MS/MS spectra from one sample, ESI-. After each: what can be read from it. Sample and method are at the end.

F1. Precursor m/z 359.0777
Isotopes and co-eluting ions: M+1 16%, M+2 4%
    133.025 (8)
    174.033 (50)
    202.028 (24) <C11H6O4-•>
    214.024 (8)
    286.000 (13)
    286.016 (11)
    314.003 (53)
    315.006 (10)
    329.030 (100) <C16H9O8- (C2H6 lost)>
    344.055 (30) <C17H12O8-•>
Call: C18H15O8-; most likely C18H16O8 as [M-H]-. No structure assigned. Estimated probability 0.93. Retention 0.4 min. Energy setting: 20.
Chance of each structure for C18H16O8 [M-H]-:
  Sideritoflavone, COc1c(OC)c(O)c2c(=O)cc(-c3ccc(O)c(O)c3)oc2c1OC: 11%
  Thymonin, COc1cc(-c2cc(=O)c3c(O)c(O)c(OC)c(OC)c3o2)ccc1O: 8%
  Arcapillin, COc1cc(-c2cc(=O)c3c(O)c(OC)c(OC)cc3o2)c(O)cc1O: 7%
  Sudachitin, COc1cc(-c2cc(=O)c3c(O)c(OC)c(O)c(OC)c3o2)ccc1O: 4%
  something else: 70%

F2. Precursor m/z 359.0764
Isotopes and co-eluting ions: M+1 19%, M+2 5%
    133.029 (17) <C8H5O2->
    185.023 (17)
    186.028 (12)
    230.022 (15)
    257.011 (15)
    258.997 (14)
    286.006 (27)
    314.006 (67)
    329.030 (100) <C16H9O8- (C2H6 lost)>
    344.052 (27) <C17H12O8-•>
Call: C18H15O8-; most likely C18H16O8 as [M-H]-. No structure assigned. Estimated probability 0.91. Retention 0.4 min. Energy setting: 20.
Chance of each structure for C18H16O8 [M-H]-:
  Sideritoflavone, COc1c(OC)c(O)c2c(=O)cc(-c3ccc(O)c(O)c3)oc2c1OC: 9%
  Thymonin, COc1cc(-c2cc(=O)c3c(O)c(O)c(OC)c(OC)c3o2)ccc1O: 4%
  Sudachitin, COc1cc(-c2cc(=O)c3c(O)c(OC)c(O)c(OC)c3o2)ccc1O: 4%
  something else: 83%

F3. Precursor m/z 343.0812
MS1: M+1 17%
    133.014 (12) <C4H5O5->
    177.990 (18)
    186.037 (24)
    216.044 (13)
    241.979 (17)
    270.018 (20)
    297.996 (25)
    298.013 (44)
    313.033 (100) <C16H9O7- (C2H6 lost)>
    328.041 (14)
Call: C18H15O7-; most likely C18H16O7 as [M-H]-. No structure assigned. Estimated probability 0.91. Retention 0.4 min. Energy setting: 20.
Chance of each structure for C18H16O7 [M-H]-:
  Cirsilineol, COc1cc(-c2cc(=O)c3c(O)c(OC)c(OC)cc3o2)ccc1O: 9%
  Xanthomicrol, COc1c(OC)c(O)c2c(=O)cc(-c3ccc(O)cc3)oc2c1OC: 6%
  Nevadensin, COc1ccc(-c2cc(=O)c3c(O)c(OC)c(O)c(OC)c3o2)cc1: 4%
  something else: 81%

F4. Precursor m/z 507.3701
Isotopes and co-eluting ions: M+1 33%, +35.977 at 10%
    164.047 (61) <C9H8O3-•>
    179.068 (19)
    224.069 (100) <C11H12O5-•>
    225.069 (10)
    239.092 (41) <C12H15O5->
    240.094 (26)
    310.278 (14)
    474.337 (19) <C29H46O5-•>
    489.366 (33)
    490.366 (25) <C30H50O5-•>
Call: C30H51O6-; most likely C30H52O6 as [M-H]-. No structure assigned. Estimated probability 0.95. Retention 3.1 min. Energy setting: 20.
Chance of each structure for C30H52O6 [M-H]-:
  CCCCCCCCCCCCCCCCCC(O)CC(=O)OCCCc1cc(O)c(O)c(OC)c1 (in silico): 9%
  CCCCCCCC(C)CCCCCCCCC(O)CC(=O)OCCCc1cc(O)c(O)c(OC)c1 (in silico): 6%
  CCCCCCCCC(C)CCCCCCCC(O)CC(=O)OCCCc1cc(O)c(O)c(OC)c1 (in silico): 4%
  something else: 81%

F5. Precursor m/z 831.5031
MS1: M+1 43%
    223.010 (4) <C6H7O9->
    241.011 (17) <C6H10O8P->
    255.229 (28)
    259.023 (4)
    277.215 (31) <C18H29O2->
    278.219 (9)
    297.031 (4) <C16H10O4P->
    391.240 (3)
    553.252 (5)
    831.502 (100) <C43H76O13P- precursor>
Call: C43H76O13P-; most likely C43H77O13P as [M-H]-. No structure assigned. Estimated probability 0.99. Retention 3.6 min. Energy setting: 20.

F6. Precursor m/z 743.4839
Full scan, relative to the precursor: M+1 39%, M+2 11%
    152.996 (11) <C3H6O5P->
    255.231 (100) <C16H31O2->
    256.234 (23)
    277.216 (47) <C18H29O2->
    278.219 (14)
    413.201 (4)
    505.254 (7) <C24H42O9P->
    506.263 (6)
    743.484 (59) <C40H72O10P- precursor>
Call: Fragments are those of a phosphatidylglycerol (or its isomer BMP). Mass fits PG 16:0_18:3, C40H73O10P, as [M-H]-. Chain lengths come from the fragments; sn-positions and double-bond positions are open. Retention 3.6 min. Energy setting: 20.

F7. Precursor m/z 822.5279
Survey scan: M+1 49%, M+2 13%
    277.217 (100) <C18H29O2->
    278.218 (19)
    502.275 (4)
    762.509 (59) <C43H73NO8P- (C2H4O2 lost)>
    763.510 (27)
    764.509 (4)
    822.531 (6) <C45H77NO10P- precursor>
Call: Fragments are those of a phosphatidylcholine. Mass fits PC 18:3_18:3, C44H76NO8P, as [M+HCOO]-. Double-bond positions are not determined. Retention 3.6 min. Energy setting: 20.

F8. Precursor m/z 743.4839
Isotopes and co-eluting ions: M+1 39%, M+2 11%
    152.996 (9) <C3H6O5P->
    171.006 (3)
    255.232 (100) <C16H31O2->
    256.237 (18)
    277.216 (43) <C18H29O2->
    278.223 (10) <C18H30O2-•>
    413.215 (4)
    505.258 (4) <C24H42O9P->
    743.489 (63) <C40H72O10P- precursor>
Call: phosphatidylglycerol (or its isomer BMP); PG 16:0_18:3; C40H73O10P; [M-H]-. Retention 3.6 min. Energy setting: 20.

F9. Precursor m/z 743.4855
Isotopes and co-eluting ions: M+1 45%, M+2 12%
    152.995 (8) <C3H6O5P->
    171.006 (5) <C3H8O6P->
    255.231 (100) <C16H31O2->
    256.234 (19)
    277.216 (50) <C18H29O2->
    278.219 (9)
    413.208 (4) <C21H34O6P->
    506.254 (3)
    743.484 (52) <C40H72O10P- precursor>
Call: Head-group and chain ions give phosphatidylglycerol (or its isomer BMP): PG 16:0_18:3, C40H73O10P, [M-H]-. Retention 3.6 min. Energy setting: 20.

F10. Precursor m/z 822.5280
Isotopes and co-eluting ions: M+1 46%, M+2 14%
    277.216 (100) <C18H29O2->
    278.221 (19)
    279.225 (3)
    502.298 (4)
    762.502 (44) <C43H73NO8P- (C2H4O2 lost)>
    763.512 (26) <C43H74NO8P-•>
    764.499 (5)
    822.523 (6) <C45H77NO10P- precursor>
Call: Fragments are those of a phosphatidylcholine. Mass fits PC 18:3_18:3, C44H76NO8P, as [M+HCOO]-. Retention 3.6 min. Energy setting: 20.

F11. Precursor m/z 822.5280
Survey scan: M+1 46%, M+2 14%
    277.215 (100) <C18H29O2->
    278.219 (27)
    762.507 (52) <C43H73NO8P- (C2H4O2 lost)>
    763.510 (28) <C43H74NO8P-•>
    764.516 (4) <C43H75NO8P- (C2H2O2 lost)>
    822.527 (5) <C45H77NO10P- precursor>
Call: Lipid: PC 18:3_18:3 (C44H76NO8P, [M+HCOO]-). Chain lengths come from the fragments; sn-positions and double-bond positions are open. Retention 3.6 min. Energy setting: 20.

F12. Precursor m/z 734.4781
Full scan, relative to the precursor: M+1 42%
    277.216 (100) <C18H29O2->
    278.221 (29)
    474.260 (4)
    734.473 (23) <C41H69NO8P- precursor>
Call: phosphatidylethanolamine; PE 18:3_18:3; C41H70NO8P; [M-H]-. Double-bond positions are not determined. Retention 3.6 min. Energy setting: 20.

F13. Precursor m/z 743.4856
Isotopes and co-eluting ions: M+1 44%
    152.995 (7) <C3H6O5P->
    255.232 (100) <C16H31O2->
    256.234 (21)
    277.216 (49) <C18H29O2->
    278.220 (9)
    505.259 (4) <C24H42O9P->
    743.484 (53) <C40H72O10P- precursor>
Call: Lipid: PG 16:0_18:3 (C40H73O10P, [M-H]-). Chain lengths come from the fragments; sn-positions and double-bond positions are open. Retention 3.6 min. Energy setting: 20.

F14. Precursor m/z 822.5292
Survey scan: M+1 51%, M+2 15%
    277.215 (100) <C18H29O2->
    278.221 (22)
    762.511 (49)
    763.508 (18) <C43H74NO8P-•>
    764.516 (8)
Call: Fragments are those of a phosphatidylcholine. Mass fits PC 18:3_18:3, C44H76NO8P, as [M+HCOO]-. Chain lengths come from the fragments; sn-positions and double-bond positions are open. Retention 3.6 min. Energy setting: 20.

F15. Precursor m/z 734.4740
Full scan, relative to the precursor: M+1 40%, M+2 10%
    277.217 (100) <C18H29O2->
    278.218 (19)
    279.221 (5)
    474.252 (4)
    734.468 (18) <C41H69NO8P- precursor>
Call: phosphatidylethanolamine; PE 18:3_18:3; C41H70NO8P; [M-H]-. Retention 3.6 min. Energy setting: 20.

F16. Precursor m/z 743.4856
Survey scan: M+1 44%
    152.995 (8) <C3H6O5P->
    255.232 (100) <C16H31O2->
    256.234 (18)
    277.216 (49) <C18H29O2->
    278.220 (9)
    413.204 (4)
    743.486 (60) <C40H72O10P- precursor>
Call: [M-H]- of PG 16:0_18:3, C40H73O10P (rule-based lipid annotation). Double-bond positions are not determined. Retention 3.7 min. Energy setting: 20.

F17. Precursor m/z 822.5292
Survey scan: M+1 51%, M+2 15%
    277.215 (100) <C18H29O2->
    277.295 (5)
    278.219 (22)
    502.296 (4)
    762.509 (40) <C43H73NO8P- (C2H4O2 lost)>
    763.507 (20)
    764.503 (6)
Call: Fragments are those of a phosphatidylcholine. Mass fits PC 18:3_18:3, C44H76NO8P, as [M+HCOO]-. Double-bond positions are not determined. Retention 3.7 min. Energy setting: 20.

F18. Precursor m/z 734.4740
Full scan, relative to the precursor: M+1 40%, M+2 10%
    140.012 (6) <C2H7NO4P->
    196.036 (4)
    277.216 (100) <C18H29O2->
    278.217 (30)
    279.224 (5)
    328.283 (3)
Call: Head-group and chain ions give phosphatidylethanolamine: PE 18:3_18:3, C41H70NO8P, [M-H]-. Retention 3.7 min. Energy setting: 20.

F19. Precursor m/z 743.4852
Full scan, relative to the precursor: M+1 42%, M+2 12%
    152.994 (9) <C3H6O5P->
    255.231 (100) <C16H31O2->
    256.233 (23)
    277.216 (59) <C18H29O2->
    278.222 (15)
    413.216 (8)
    743.485 (64) <C40H72O10P- precursor>
Call: phosphatidylglycerol (or its isomer BMP); PG 16:0_18:3; C40H73O10P; [M-H]-. Retention 3.7 min. Energy setting: 20.

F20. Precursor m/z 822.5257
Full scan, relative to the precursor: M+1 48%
    210.002 (3)
    277.216 (100) <C18H29O2->
    278.221 (23)
    502.310 (3)
    641.777 (6)
    762.507 (53) <C43H73NO8P- (C2H4O2 lost)>
    763.518 (28)
    764.536 (8)
    820.499 (4)
    822.516 (5)
Call: [M+HCOO]- of PC 18:3_18:3, C44H76NO8P (rule-based lipid annotation). Double-bond positions are not determined. Retention 3.7 min. Energy setting: 20.

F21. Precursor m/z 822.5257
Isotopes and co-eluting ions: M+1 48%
    277.215 (100) <C18H29O2->
    278.214 (10) <C17H28NO2->
    278.229 (12)
    395.309 (5)
    484.287 (6)
    502.300 (5)
    762.508 (84) <C43H73NO8P- (C2H4O2 lost)>
    763.510 (15)
    764.524 (5) <C43H75NO8P- (C2H2O2 lost)>
    820.497 (10)
Call: phosphatidylcholine; PC 18:3_18:3; C44H76NO8P; [M+HCOO]-. Retention 3.7 min. Energy setting: 20.

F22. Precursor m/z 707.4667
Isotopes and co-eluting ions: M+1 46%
    168.019 (3)
    277.189 (12)
    277.215 (61) <C18H29O2->
    278.214 (6)
    279.232 (100) <C18H31O2->
    280.228 (11)
    280.245 (8)
    429.232 (3)
    447.252 (4) <C22H40O7P->
    707.475 (14)
Call: C40H68O8P-; most likely C40H69O8P as [M-H]-. No structure assigned. Estimated probability 0.96. Retention 3.7 min. Energy setting: 20.
Chance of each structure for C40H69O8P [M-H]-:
  CCCCCC=CCC=CCC=CCCCCC(=O)OCC(COP(=O)(O)OC)OC(=O)CCCCCCCC=CCC=CCCCCC (in silico): 16%
  something else: 84%

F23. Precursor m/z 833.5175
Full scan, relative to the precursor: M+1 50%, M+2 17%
    152.993 (8)
    223.000 (4) <C6H8O7P->
    241.011 (20) <C6H10O8P->
    255.232 (27) <C16H31O2->
    279.231 (26) <C18H31O2->
    280.231 (5)
    297.037 (5) <C9H14O9P->
    391.226 (9)
    553.277 (7) <C25H46O11P->
    833.516 (100) <C43H78O13P- precursor>
Call: phosphatidylinositol; PI 16:0_18:2; C43H79O13P; [M-H]-. Retention 3.7 min. Energy setting: 20.

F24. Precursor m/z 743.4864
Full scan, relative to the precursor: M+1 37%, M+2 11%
    152.997 (16)
    227.034 (7)
    253.216 (23) <C16H29O2->
    255.233 (27) <C16H31O2->
    277.216 (10) <C18H29O2->
    279.232 (100) <C18H31O2->
    280.233 (12)
    507.271 (84) <C24H44O9P->
    508.271 (18)
    743.485 (62) <C40H72O10P- precursor>
Call: Ion formula C40H72O10P-; adduct and structure open. Class: Glycerophospholipids. Estimated probability 1.00. Retention 3.7 min. Energy setting: 20.

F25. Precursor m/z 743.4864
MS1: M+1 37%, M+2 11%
    152.995 (11) <C3H6O5P->
    253.216 (20) <C16H29O2->
    255.233 (30) <C16H31O2->
    277.214 (12)
    279.230 (100) <C18H31O2->
    280.236 (22)
    507.271 (80) <C24H44O9P->
    508.282 (23)
    509.275 (7)
    743.486 (50) <C40H72O10P- precursor>
Call: [M-H]- of PG 34:3, C40H73O10P (rule-based lipid annotation). Sum composition; the individual chains are not resolved. Retention 3.7 min. Energy setting: 20.

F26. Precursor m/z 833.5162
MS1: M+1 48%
    152.994 (7)
    223.002 (5)
    241.011 (21) <C6H10O8P->
    255.232 (27) <C16H31O2->
    279.232 (30) <C18H31O2->
    280.237 (7)
    297.037 (5) <C9H14O9P->
    391.221 (11)
    553.276 (10) <C25H46O11P->
    833.518 (100) <C43H78O13P- precursor>
Call: [M-H]- of PI 16:0_18:2, C43H79O13P (rule-based lipid annotation). Retention 3.7 min. Energy setting: 20.

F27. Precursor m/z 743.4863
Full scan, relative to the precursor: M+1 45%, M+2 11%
    152.997 (12)
    253.215 (20) <C16H29O2->
    255.230 (8)
    277.217 (7) <C18H29O2->
    279.231 (100) <C18H31O2->
    280.235 (16)
    507.272 (70) <C24H44O9P->
    508.285 (13)
    509.274 (6)
    743.483 (47) <C40H72O10P- precursor>
Call: [M-H]- of PG 34:3, C40H73O10P (rule-based lipid annotation). Retention 3.7 min. Energy setting: 20.

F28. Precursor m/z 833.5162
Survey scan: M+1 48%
    152.996 (3) <C3H6O5P->
    223.000 (5) <C6H8O7P->
    241.011 (19) <C6H10O8P->
    255.232 (25) <C16H31O2->
    256.232 (5)
    279.233 (26) <C18H31O2->
    280.234 (6)
    391.226 (11)
    553.276 (7) <C25H46O11P->
    833.519 (100) <C43H78O13P- precursor>
Call: Fragments are those of a phosphatidylinositol. Mass fits PI 16:0_18:2, C43H79O13P, as [M-H]-. Retention 3.7 min. Energy setting: 20.

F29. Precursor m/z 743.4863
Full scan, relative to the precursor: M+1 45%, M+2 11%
    152.994 (13) <C3H6O5P->
    253.217 (21) <C16H29O2->
    255.227 (11)
    277.221 (7)
    279.232 (100) <C18H31O2->
    280.232 (23)
    507.268 (95)
    508.272 (19)
    509.278 (6)
    743.487 (63) <C40H72O10P- precursor>
Call: Level 3: PG 16:1_18:2 | C40H73O10P | [M-H]-. Retention 3.7 min. Energy setting: 20.

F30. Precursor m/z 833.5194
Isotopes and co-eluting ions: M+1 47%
    152.991 (6)
    222.997 (7)
    241.009 (14)
    255.231 (25) <C16H31O2->
    256.232 (5)
    277.215 (5) <C18H29O2->
    279.232 (25) <C18H31O2->
    391.227 (8)
    553.272 (6)
    833.519 (100) <C43H78O13P- precursor>
Call: [M-H]- of PI 16:0_18:2, C43H79O13P (rule-based lipid annotation). Retention 3.7 min. Energy setting: 20.

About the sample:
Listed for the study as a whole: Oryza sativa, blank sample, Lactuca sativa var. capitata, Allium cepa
Acquired on: Waters Xevo G2 Q-Tof
Sample: growth med: soil (promix and vermiculite); organism: Helianthus annuus; tissue: leaf, stem; cultivar: Big smile
Data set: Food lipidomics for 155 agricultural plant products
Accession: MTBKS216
